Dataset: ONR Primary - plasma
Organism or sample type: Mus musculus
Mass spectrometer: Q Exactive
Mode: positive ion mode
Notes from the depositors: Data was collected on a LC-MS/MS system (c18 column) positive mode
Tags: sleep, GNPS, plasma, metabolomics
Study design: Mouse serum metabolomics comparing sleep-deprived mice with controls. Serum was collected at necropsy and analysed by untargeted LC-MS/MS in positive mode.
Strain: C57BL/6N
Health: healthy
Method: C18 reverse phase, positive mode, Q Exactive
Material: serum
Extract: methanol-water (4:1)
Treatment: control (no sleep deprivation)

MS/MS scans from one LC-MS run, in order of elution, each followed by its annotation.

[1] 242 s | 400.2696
57.0704|3.7 [C4H9+]
60.0813|18.3 [C3H10N+]
67.0546|6.4 [C5H7+]
69.0703|11.7 [C5H9+]
71.0858|3.4 [C5H11+]
79.0544|5.0 [C6H7+]
81.0700|12.5 [C6H9+]
83.0495|3.0 [C5H7O+]
83.0857|4.8 [C6H11+]
85.0285|28.4 [C4H5O2+]
91.0542|4.1 [C7H7+]
93.0701|7.2 [C7H9+]
95.0856|16.6 [C7H11+]
97.0650|4.1 [C6H9O+]
105.0698|5.0 [C8H9+]
107.0856|6.4 [C8H11+]
109.1012|5.0 [C8H13+]
119.0856|10.3 [C9H11+]
133.1010|5.6 [C10H13+]
135.1168|15.1 [C10H15+]
137.1320|3.5 [C10H17+]
144.1020|6.0 [C7H14NO2+]
153.1273|10.8 [C10H17O+]
161.1325|16.4 [C12H17+]
179.1429|10.0 [C12H19O+]
197.1531|5.2 [C12H21O2+]
323.1868|3.1
400.2697|100.0 [C21H38NO6+ precursor]
-> CAR 14:2;O2, C21H37NO6, [M+H]+; acylcarnitine by its class-specific fragments.

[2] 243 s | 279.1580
67.0545|3.8 [C5H7+]
81.0701|8.3 [C6H9+]
93.0701|4.0 [C7H9+]
95.0854|9.0 [C7H11+]
107.0854|3.6 [C8H11+]
109.1010|6.4 [C8H13+]
119.0856|3.0 [C9H11+]
121.0650|2.5 [C8H9O+]
121.1011|3.7 [C9H13+]
131.0854|3.4 [C10H11+]
135.1168|2.7 [C10H15+]
149.0959|3.5 [C10H13O+]
159.1176|2.9 [C12H15+]
161.0966|2.7 [C11H13O+]
161.1326|2.3 [C12H17+]
163.0758|3.1 [C10H11O2+]
165.0902|2.7 [C10H13O2+]
173.1319|3.0 [C13H17+]
191.1064|3.2 [C12H15O2+ (loss of C4H8O2)]
204.0444|7.2
205.1600|2.4
215.1436|7.1 [C15H19O+ (loss of CH2O2 + H2O)]
219.1379|3.7 [C14H19O2+ (loss of C2H4O2)]
233.1546|7.0 [C15H21O2+ (loss of CH2O2)]
243.1369|3.2
261.1483|19.6 [C16H21O3+ (loss of H2O)]
261.1805|2.8
279.1575|100.0 [C16H23O4+ precursor]
-> Ion formula probably C16H23O4+.

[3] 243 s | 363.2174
81.0701|13.8 [C6H9+]
93.0700|20.1 [C7H9+]
95.0855|13.5 [C7H11+]
97.0650|28.8 [C6H9O+]
105.0702|16.7 [C8H9+]
107.0856|16.7 [C8H11+]
109.0648|13.8 [C7H9O+]
119.0855|13.6 [C9H11+]
121.0647|64.7 [C8H9O+]
121.1016|19.2 [C9H13+]
123.0805|32.8 [C8H11O+]
131.0857|12.2 [C10H11+]
133.1009|13.3 [C10H13+]
135.0804|21.7 [C9H11O+]
139.1120|13.5 [C9H15O+]
145.1011|14.7 [C11H13+]
147.1167|12.7 [C11H15+]
151.0751|14.4 [C9H11O2+]
157.1015|13.0 [C12H13+]
159.1170|14.2 [C12H15+]
175.1118|16.4 [C12H15O+]
205.1225|13.4 [C13H17O2+]
281.1891|42.9 [C20H25O+ (loss of CH6O4)]
299.1988|28.7
309.1847|49.3 [C21H25O2+ (loss of 3 H2O)]
327.1959|23.4 [C21H27O3+ (loss of 2 H2O)]
345.2074|39.9
363.2171|100.0 [C21H31O5+ precursor]
-> Likely formula C21H30O5 ([M+H]+, ion C21H31O5+). Likely class: Steroids and steroid derivatives.
Possible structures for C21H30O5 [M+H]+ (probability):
  18-hydroxycorticosterone, CC12CCC(=O)C=C1CCC1C2C(O)CC2(CO)C(C(=O)CO)CCC12, p=0.24
  CC12CCC(=O)C=C1CCC1C2C(O)CC2(C)C(C(O)C(=O)O)CCC12, p=0.12
  CC12CCC(=O)C=C1CCC1C3CCC(O)(C(=O)CO)C3(C)CCC12O, p=0.11
  Hydrocortisone, CC12CCC(=O)C=C1CCC1C2C(O)CC2(C)C1CCC2(O)C(=O)CO, p=0.09
  6-Hydroxycorticosterone, CC12CCC(=O)C=C1C(O)CC1C2C(O)CC2(C)C(C(=O)CO)CCC12, p=0.06
  not listed, p=0.38

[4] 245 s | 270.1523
67.0546|11.6 [C5H7+]
71.0495|11.0 [C4H7O+]
76.0395|10.1 [C2H6NO2+]
81.0574|12.5
81.0701|14.1 [C6H9+]
83.0856|9.6 [C6H11+]
93.0700|27.7 [C7H9+]
95.0493|10.3 [C6H7O+]
95.0856|15.2 [C7H11+]
107.0855|14.3 [C8H11+]
119.0856|11.2 [C9H11+]
121.0647|6.1 [C8H9O+]
121.1013|5.8 [C9H13+]
133.1014|9.8 [C10H13+]
135.1167|29.1 [C10H15+]
149.1326|13.4 [C11H17+]
150.0914|69.3 [C9H12NO+]
151.0994|51.5 [C9H13NO+•]
159.1170|9.6 [C12H15+]
164.1071|28.9 [C10H14NO+]
167.1431|46.1 [C11H19O+]
177.1274|20.3 [C12H17O+ (loss of C2H7NOS)]
195.1378|100.0 [C12H19O2+ (loss of C2H5NS)]
196.0792|17.4 [C10H14NOS+ (loss of C4H10O)]
206.1544|11.8 [C13H20NO+ (loss of CH4OS)]
207.1614|34.0 [C13H21NO+•]
253.1498|13.8 [C14H23NOS+•]
270.1516|74.0 [C14H24NO2S+ precursor]
-> Ion formula probably C14H24NO2S+.

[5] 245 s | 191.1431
91.0542|7.1 [C7H7+]
93.0702|9.5 [C7H9+ (loss of C6H10O)]
95.0854|8.6 [C7H11+ (loss of C6H8O)]
97.0646|8.3 [C6H9O+ (loss of C7H10)]
105.0697|16.5 [C8H9+ (loss of C5H10O)]
105.9630|82.4
107.0491|9.6 [C7H7O+ (loss of C6H12)]
107.0855|14.2 [C8H11+ (loss of C5H8O)]
109.0648|16.1 [C7H9O+ (loss of C6H10)]
109.1013|26.6 [C8H13+ (loss of C5H6O)]
119.0857|10.0 [C9H11+ (loss of C4H8O)]
121.1011|12.3 [C9H13+ (loss of C4H6O)]
124.0758|20.8
128.0193|19.1
131.0855|38.6 [C10H11+ (loss of C3H8O)]
133.1012|100.0 [C10H13+ (loss of C3H6O)]
135.0805|38.5 [C9H11O+ (loss of C4H8)]
139.9819|9.2
145.1013|18.7 [C11H13+ (loss of C2H6O)]
147.1167|7.4 [C11H15+ (loss of C2H4O)]
149.0965|11.1 [C10H13O+ (loss of C3H6)]
149.1324|7.5 [C11H17+ (loss of C2H2O)]
149.9525|14.7
152.0704|10.7
167.9634|7.1
167.9772|12.4
173.1326|47.4 [C13H17+ (loss of H2O)]
191.1430|62.4 [C13H19O+ precursor]
-> The ion is C13H19O+.

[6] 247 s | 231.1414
55.0547|9.6 [C4H7+]
57.0340|7.9 [C3H5O+]
57.0704|9.7 [C4H9+]
61.0111|47.8 [C2H5S+]
67.0546|9.2 [C5H7+]
69.0702|80.6 [C5H9+]
71.0495|7.5 [C4H7O+]
71.0859|3.2
73.0287|8.1 [C3H5O2+]
79.0544|9.5 [C6H7+]
81.0700|21.7 [C6H9+]
83.0493|6.1 [C5H7O+]
83.0857|19.4 [C6H11+]
87.0263|3.3
93.0699|30.0 [C7H9+]
95.0855|28.1 [C7H11+]
97.0648|38.1 [C6H9O+]
107.0855|36.8 [C8H11+]
109.1012|15.7 [C8H13+]
111.0805|11.0 [C7H11O+]
111.1169|14.2 [C8H15+]
115.0755|5.0 [C6H11O2+]
135.1168|100.0 [C10H15+ (loss of C2H8O2S)]
136.1204|4.2
143.0889|8.3 [C8H15S+ (loss of C4H8O2)]
153.1274|60.7 [C10H17O+ (loss of C2H6OS)]
171.1379|11.6 [C10H19O2+ (loss of C2H4S)]
231.1407|6.9 [C12H23O2S+ precursor]
-> The ion is C12H23O2S+.

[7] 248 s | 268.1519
55.0547|3.4 [C4H7+]
57.0703|2.9 [C4H9+]
67.0545|4.1 [C5H7+]
69.0701|7.7 [C5H9+]
71.0494|3.2 [C4H7O+]
76.0396|7.5 [C2H6NO2+]
79.0544|3.7 [C6H7+]
81.0702|11.8 [C6H9+]
91.0542|2.8 [C7H7+]
93.0699|9.1 [C7H9+]
95.0855|10.5 [C7H11+]
99.0439|4.2 [C5H7O2+]
99.0806|2.7 [C6H11O+]
105.0698|3.2 [C8H9+]
107.0854|3.8 [C8H11+]
109.1009|8.5 [C8H13+]
111.0806|2.6 [C7H11O+]
119.0857|6.5 [C9H11+]
121.1014|2.6 [C9H13+]
123.1168|2.6 [C9H15+]
133.1016|7.2 [C10H13+]
135.1165|2.9 [C10H15+]
147.1167|3.8 [C11H15+]
151.1117|11.2 [C10H15O+]
161.1330|3.9
175.1480|2.7
250.1452|3.6
268.1520|100.0 [C12H23NNaO4+ precursor]
-> Likely formula C12H23NO4 ([M+Na]+, ion C12H23NNaO4+). Likely class: Carboxylic acids and derivatives. This ion alone may not settle the call.

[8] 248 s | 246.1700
55.0547|2.6 [C4H7+]
57.0341|2.2 [C3H5O+]
57.0704|3.6 [C4H9+]
67.0546|3.3 [C5H7+]
69.0703|32.1 [C5H9+]
76.0396|100.0 [C2H6NO2+]
79.0545|4.7 [C6H7+]
81.0701|4.5 [C6H9+]
83.0857|9.9 [C6H11+]
93.0700|10.5 [C7H9+]
95.0857|5.5 [C7H11+]
97.0649|11.1 [C6H9O+]
107.0856|11.7 [C8H11+]
109.1011|2.9 [C8H13+]
111.0806|2.2 [C7H11O+]
111.1171|2.2 [C8H15+]
135.1169|34.5 [C10H15+]
136.1203|2.1
153.1275|18.6 [C10H17O+ (loss of C2H7NO3)]
182.1536|2.8 [C11H20NO+ (loss of CH2O2 + H2O)]
228.1597|16.6 [C12H22NO3+ (loss of H2O)]
246.1710|2.0 [C12H24NO4+ precursor]
-> [M+H]+, C12H23NO4, CCCCCCCC(O)CC(=O)NCC(=O)O, 3-hydroxydecanoyl glycine [level 2]
